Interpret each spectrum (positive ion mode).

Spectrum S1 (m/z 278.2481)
(79.0550, 160) <C6H7+>, (81.0706, 820) <C6H9+>, (93.0705, 332) <C7H9+>, (95.0862, 999) <C7H11+>, (107.0859, 293) <C8H11+>, (109.1017, 412) <C8H13+>, (121.1015, 374) <C9H13+>, (123.1173, 220) <C9H15+>, (131.0858, 140) <C10H11+>, (133.1015, 142) <C10H13+>, (135.1172, 322) <C10H15+>, (137.1328, 143) <C10H17+>, (145.1013, 144) <C11H13+>, (147.1172, 158) <C11H15+>, (149.1327, 183) <C11H17+>, (159.1170, 177), (163.1483, 234) <C12H19+>, (173.1329, 208), (177.1643, 159) <C13H21+>, (243.2109, 367) <C18H27+>, (261.2214, 485) <C18H29O+>, (278.2470, 145) <C18H32NO+ (precursor)>
-> Ion formula C18H32NO+; adduct and structure open. Confidence 0.96. Eluted at 8.0 min.

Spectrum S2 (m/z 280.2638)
(81.0706, 945) <C6H9+>, (83.0862, 500) <C6H11+>, (93.0705, 194) <C7H9+>, (95.0861, 999) <C7H11+>, (97.1018, 413) <C7H13+>, (100.0762, 216) <C5H10NO+>, (105.0704, 159) <C8H9+>, (107.0858, 252) <C8H11+>, (109.1017, 754) <C8H13+>, (114.0916, 186) <C6H12NO+>, (119.0858, 259) <C9H11+>, (121.1015, 303) <C9H13+>, (123.1173, 339) <C9H15+>, (133.1015, 342) <C10H13+>, (135.1170, 265) <C10H15+>, (147.1167, 324) <C11H15+>, (149.1326, 206) <C11H17+>, (161.1327, 241), (165.1636, 148) <C12H21+>, (245.2266, 780) <C18H29+>, (263.2372, 961) <C18H31O+>, (280.2635, 686) <C18H34NO+ (precursor)>
-> Ion formula C18H34NO+; adduct and structure open. Confidence 0.99. Eluted at 7.5 min.

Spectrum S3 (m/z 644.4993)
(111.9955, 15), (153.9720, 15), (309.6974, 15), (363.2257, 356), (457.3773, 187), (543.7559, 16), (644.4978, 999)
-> Unknown. Eluted at 7.6 min.

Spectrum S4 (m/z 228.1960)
(81.0706, 419) <C6H9+>, (83.0862, 360) <C6H11+>, (93.0705, 123) <C7H9+>, (95.0861, 999) <C7H11+>, (97.0655, 80) <C6H9O+>, (97.1017, 239) <C7H13+>, (105.0704, 63) <C8H9+>, (107.0860, 62) <C8H11+>, (109.1017, 637) <C8H13+>, (111.0809, 93) <C7H11O+>, (119.0859, 184) <C9H11+>, (123.1172, 72) <C9H15+>, (133.1015, 224) <C10H13+>, (135.1171, 64) <C10H15+>, (137.0962, 76), (147.1170, 124) <C11H15+>, (149.1327, 72) <C11H17+>, (151.1484, 99) <C11H19+>, (175.1484, 656) <C13H19+>, (193.1591, 267) <C13H21O+>, (211.1695, 80) <C13H23O2+>, (228.1962, 101) <C13H26NO2+ (precursor)>
-> Ion formula C13H26NO2+; adduct and structure open. Likely class: Fatty Acyls. Confidence 1.00. Eluted at 8.2 min.

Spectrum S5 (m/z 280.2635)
(79.0550, 178) <C6H7+>, (81.0706, 922) <C6H9+>, (83.0862, 491) <C6H11+>, (93.0704, 255) <C7H9+>, (95.0862, 999) <C7H11+>, (97.1016, 326) <C7H13+>, (100.0762, 209) <C5H10NO+>, (105.0705, 199) <C8H9+>, (107.0858, 269) <C8H11+>, (109.1016, 731) <C8H13+>, (119.0861, 219) <C9H11+>, (121.1014, 319) <C9H13+>, (123.1173, 399) <C9H15+>, (133.1012, 358) <C10H13+>, (135.1173, 226) <C10H15+>, (147.1174, 244) <C11H15+>, (149.1329, 191) <C11H17+>, (161.1329, 200), (175.1485, 175), (245.2263, 769) <C18H29+>, (263.2372, 692) <C18H31O+>, (280.2638, 438) <C18H34NO+ (precursor)>
-> Ion formula C18H34NO+; adduct and structure open. Likely class: Fatty Acyls. Confidence 0.99. Eluted at 8.2 min.

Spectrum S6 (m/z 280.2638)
(81.0706, 873) <C6H9+>, (83.0862, 520) <C6H11+>, (93.0704, 245) <C7H9+>, (95.0861, 999) <C7H11+>, (97.1018, 338) <C7H13+>, (100.0762, 172) <C5H10NO+>, (107.0860, 269) <C8H11+>, (109.1017, 628) <C8H13+>, (114.0920, 177) <C6H12NO+>, (119.0859, 297) <C9H11+>, (121.1016, 281) <C9H13+>, (123.1171, 342) <C9H15+>, (133.1015, 329) <C10H13+>, (135.1169, 218) <C10H15+>, (147.1170, 267) <C11H15+>, (149.1326, 182) <C11H17+>, (161.1328, 263), (163.1483, 183) <C12H19+>, (175.1479, 187), (245.2267, 681) <C18H29+>, (263.2372, 883) <C18H31O+>, (280.2638, 549) <C18H34NO+ (precursor)>
-> Ion formula C18H34NO+; adduct and structure open. Likely class: Fatty Acyls. Confidence 0.99. Eluted at 7.6 min.

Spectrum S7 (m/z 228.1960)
(81.0706, 395) <C6H9+>, (83.0862, 345) <C6H11+>, (93.0704, 126) <C7H9+>, (95.0861, 999) <C7H11+>, (97.1017, 256) <C7H13+>, (107.0861, 93) <C8H11+>, (109.1017, 634) <C8H13+>, (111.0809, 100) <C7H11O+>, (116.9521, 131), (118.9679, 68), (119.0861, 174) <C9H11+>, (119.9756, 125), (133.1015, 238) <C10H13+>, (135.1172, 69) <C10H15+>, (145.9548, 85), (147.1173, 126) <C11H15+>, (151.1486, 105) <C11H19+>, (163.9651, 158), (175.1482, 642) <C13H19+>, (193.1591, 295) <C13H21O+>, (211.1705, 75) <C13H23O2+>, (228.1958, 111) <C13H26NO2+ (precursor)>
-> Ion formula C13H26NO2+; adduct and structure open. Likely class: Fatty Acyls. Confidence 1.00. Eluted at 7.7 min.

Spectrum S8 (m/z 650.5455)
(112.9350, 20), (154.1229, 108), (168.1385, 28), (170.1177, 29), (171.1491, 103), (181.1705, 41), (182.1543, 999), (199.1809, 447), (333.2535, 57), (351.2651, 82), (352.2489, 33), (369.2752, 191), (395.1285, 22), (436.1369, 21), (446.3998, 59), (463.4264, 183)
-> Not annotated. Eluted at 8.2 min.

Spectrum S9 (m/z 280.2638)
(81.0706, 930) <C6H9+>, (83.0863, 408) <C6H11+>, (91.0548, 153) <C7H7+>, (93.0706, 180) <C7H9+>, (95.0861, 999) <C7H11+>, (97.0654, 183) <C6H9O+>, (97.1017, 339) <C7H13+>, (100.0762, 173) <C5H10NO+>, (105.0703, 217) <C8H9+>, (107.0861, 232) <C8H11+>, (109.1017, 672) <C8H13+>, (119.0858, 265) <C9H11+>, (121.1016, 241) <C9H13+>, (123.1172, 343) <C9H15+>, (133.1016, 383) <C10H13+>, (135.1172, 203) <C10H15+>, (137.1329, 179) <C10H17+>, (147.1171, 224) <C11H15+>, (161.1329, 183), (245.2266, 542) <C18H29+>, (263.2378, 473) <C18H31O+>, (280.2640, 513) <C18H34NO+ (precursor)>
-> Ion formula C18H34NO+; adduct and structure open. Confidence 0.99. Eluted at 8.1 min.

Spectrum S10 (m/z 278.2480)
(79.0550, 245) <C6H7+>, (81.0706, 944) <C6H9+>, (93.0706, 398) <C7H9+>, (95.0861, 999) <C7H11+>, (107.0860, 343) <C8H11+>, (109.1017, 531) <C8H13+>, (121.1016, 329) <C9H13+>, (123.1171, 326) <C9H15+>, (131.0860, 208) <C10H11+>, (135.1171, 271) <C10H15+>, (145.1014, 156) <C11H13+>, (147.1170, 164) <C11H15+>, (149.1327, 249) <C11H17+>, (159.1174, 188), (161.1328, 164) <C12H17+>, (163.1483, 236) <C12H19+>, (173.1324, 185), (177.1646, 182) <C13H21+>, (187.1485, 159), (243.2105, 404), (261.2214, 650) <C18H29O+>, (278.2478, 183) <C18H32NO+ (precursor)>
-> Ion formula C18H32NO+; adduct and structure open. Confidence 0.96. Eluted at 7.9 min.

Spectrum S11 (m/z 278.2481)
(79.0553, 197) <C6H7+>, (81.0706, 855) <C6H9+>, (93.0705, 330) <C7H9+>, (95.0862, 999) <C7H11+>, (105.0709, 155) <C8H9+>, (107.0865, 220) <C8H11+>, (109.1016, 440) <C8H13+>, (121.1015, 364) <C9H13+>, (123.1176, 246) <C9H15+>, (131.0863, 197) <C10H11+>, (135.1170, 330) <C10H15+>, (137.1333, 189) <C10H17+>, (145.1022, 152) <C11H13+>, (147.1178, 160) <C11H15+>, (149.1325, 292) <C11H17+>, (163.1492, 234) <C12H19+>, (173.1326, 269), (177.1649, 192) <C13H21+>, (187.1496, 161), (243.2110, 393) <C18H27+>, (261.2217, 648) <C18H29O+>, (278.2500, 223) <C18H32NO+ (precursor)>
-> Ion formula C18H32NO+; adduct and structure open. Confidence 0.96. Eluted at 7.4 min.

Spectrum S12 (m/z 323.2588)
(79.0551, 49) <C6H7+>, (81.0706, 999) <C6H9+>, (91.0548, 37), (93.0706, 52) <C7H9+>, (95.0861, 361) <C7H11+>, (97.0153, 20), (99.0444, 27), (107.0862, 92) <C8H11+>, (109.1017, 235) <C8H13+>, (123.1173, 68) <C9H15+>, (127.0757, 28), (133.1015, 340) <C10H13+>, (137.1328, 914) <C10H17+>, (151.1120, 626) <C10H15O+>, (169.1224, 430) <C10H17O2+>, (187.1332, 374) <C10H19O3+>, (309.7101, 23), (309.7431, 33), (323.2632, 117) <C20H35O3+ (precursor)>
-> C20H35O3+; most likely C20H34O3 as [M+H]+. No structure assigned. Likely class: Prenol lipids. Confidence 0.77. Eluted at 7.9 min.

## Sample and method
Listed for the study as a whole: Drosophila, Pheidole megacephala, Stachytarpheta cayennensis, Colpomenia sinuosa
MS platform: Q Exactive
Latitude and longitude as deposited: 21.65 N, 158.07 W
Method: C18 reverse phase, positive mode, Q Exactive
Extract: methanol (100%)
Material: seawater dissolved organic matter
Title: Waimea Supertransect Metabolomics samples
